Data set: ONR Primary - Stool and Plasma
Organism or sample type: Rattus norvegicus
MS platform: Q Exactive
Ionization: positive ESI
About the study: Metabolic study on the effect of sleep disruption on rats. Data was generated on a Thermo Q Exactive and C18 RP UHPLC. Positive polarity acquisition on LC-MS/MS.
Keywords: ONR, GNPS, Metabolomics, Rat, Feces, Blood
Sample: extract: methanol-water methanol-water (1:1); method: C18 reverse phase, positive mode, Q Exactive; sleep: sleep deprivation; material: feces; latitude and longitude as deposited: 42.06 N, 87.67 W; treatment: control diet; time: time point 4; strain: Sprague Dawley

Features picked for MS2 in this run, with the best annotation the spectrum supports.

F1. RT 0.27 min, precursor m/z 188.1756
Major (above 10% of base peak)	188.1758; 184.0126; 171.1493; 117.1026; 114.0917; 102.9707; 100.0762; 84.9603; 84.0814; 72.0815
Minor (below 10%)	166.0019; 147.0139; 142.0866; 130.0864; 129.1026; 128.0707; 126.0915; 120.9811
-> Ion C9H22N3O+, likely [M+H]+ of C9H21N3O; structure open.
Peak assignments: 72.0815 C4H10N+ | 84.0814 C5H10N+ | 100.0762 C5H10NO+ (C4H12N2 lost) | 114.0917 C6H12NO+ (C3H10N2 lost) | 117.1026 C5H13N2O+ (C4H9N lost) | 129.1026 C6H13N2O+ (C3H9N lost) | 171.1493 C9H19N2O+ (NH3 lost) | 188.1758 C9H22N3O+ precursor
Structure candidates for C9H21N3O [M+H]+, most likely first: N1-Acetylspermidine, CC(=O)NCCCNCCCCN 23% | not listed 77%

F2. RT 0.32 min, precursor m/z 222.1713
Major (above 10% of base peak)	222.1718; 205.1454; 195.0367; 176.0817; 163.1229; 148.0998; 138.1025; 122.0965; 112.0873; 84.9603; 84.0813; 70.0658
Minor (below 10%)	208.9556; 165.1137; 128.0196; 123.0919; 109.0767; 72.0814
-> Ion formula C11H20N5+; adduct and structure open.
Peak assignments: 70.0658 C4H8N+ | 72.0814 C4H10N+ | 84.0813 C5H10N+ | 109.0767 C6H9N2+ | 112.0873 C5H10N3+ | 122.0965 C8H12N+ | 123.0919 C7H11N2+ (C4H9N3 lost) | 138.1025 C7H12N3+ (C4H8N2 lost) | 148.0998 C9H12N2+• | 163.1229 C10H15N2+ (CH5N3 lost) | 165.1137 C8H13N4+ (C3H7N lost) | 205.1454 C11H17N4+ (NH3 lost) | 222.1718 C11H20N5+ precursor

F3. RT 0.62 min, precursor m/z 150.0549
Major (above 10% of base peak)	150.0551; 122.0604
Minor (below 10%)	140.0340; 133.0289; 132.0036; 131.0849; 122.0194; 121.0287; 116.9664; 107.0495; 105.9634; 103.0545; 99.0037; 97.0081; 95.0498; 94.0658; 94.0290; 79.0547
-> Ion formula C8H8NO2+; adduct and structure open.
Peak assignments: 79.0547 C6H7+ (C2HNO2 lost) | 94.0290 C5H4NO+ (C3H4O lost) | 94.0658 C6H8N+ (C2O2 lost) | 95.0498 C6H7O+ (C2HNO lost) | 107.0495 C7H7O+ (HNCO lost) | 121.0287 C7H5O2+ (CH3N lost) | 122.0604 C7H8NO+ (CO lost) | 133.0289 C8H5O2+ (NH3 lost) | 150.0551 C8H8NO2+ precursor

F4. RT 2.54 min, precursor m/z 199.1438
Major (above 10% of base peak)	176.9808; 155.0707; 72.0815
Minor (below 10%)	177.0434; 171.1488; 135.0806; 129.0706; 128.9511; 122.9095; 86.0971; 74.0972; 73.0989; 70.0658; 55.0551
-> Ion formula C10H19N2O2+; adduct and structure open.
Peak assignments: 70.0658 C4H8N+ | 72.0815 C4H10N+ | 74.0972 C4H12N+ | 86.0971 C5H12N+ | 171.1488 C9H19N2O+ (CO lost)
Structure candidates, most likely first: 3,6-Diisopropylpiperazine-2,5-dione, CC(C)C1NC(=O)C(C(C)C)NC1=O as [M+H]+ 18% | 3-propan-2-yl-6-propylpiperazine-2,5-dione, CCCC1NC(=O)C(C(C)C)NC1=O as [M+H]+ 4% | Valylvaline, CC(C)C(N)C(=O)NC(C(=O)O)C(C)C as [M+H-H2O]+ 4% | not listed 74%

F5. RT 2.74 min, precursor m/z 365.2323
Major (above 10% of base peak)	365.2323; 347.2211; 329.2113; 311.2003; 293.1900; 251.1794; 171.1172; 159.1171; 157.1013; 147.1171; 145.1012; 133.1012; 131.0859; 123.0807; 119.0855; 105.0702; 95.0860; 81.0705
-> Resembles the [M+H]+ spectrum of a known compound (CC(CCC(=O)O)C1CCC2C3C(=O)C(O)C4CC(O)CCC4(C)C3CCC12C, m/z 407.2792); the precursor differs by -C3H6. 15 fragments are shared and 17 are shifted. Ion C21H33O5+, neutral C21H32O5. The link is tentative.
Peak assignments: 81.0705 C6H9+ | 95.0860 C7H11+ | 105.0702 C8H9+ | 119.0855 C9H11+ | 123.0807 C8H11O+ | 131.0859 C10H11+ | 133.1012 C10H13+ | 145.1012 C11H13+ | 147.1171 C11H15+ | 157.1013 C12H13+ | 159.1171 C12H15+ | 171.1172 C13H15+ | 251.1794 C19H23+ | 293.1900 C21H25O+ (H8O4 lost) | 311.2003 C21H27O2+ (3 H2O lost) | 329.2113 C21H29O3+ (2 H2O lost) | 365.2323 C21H33O5+ precursor
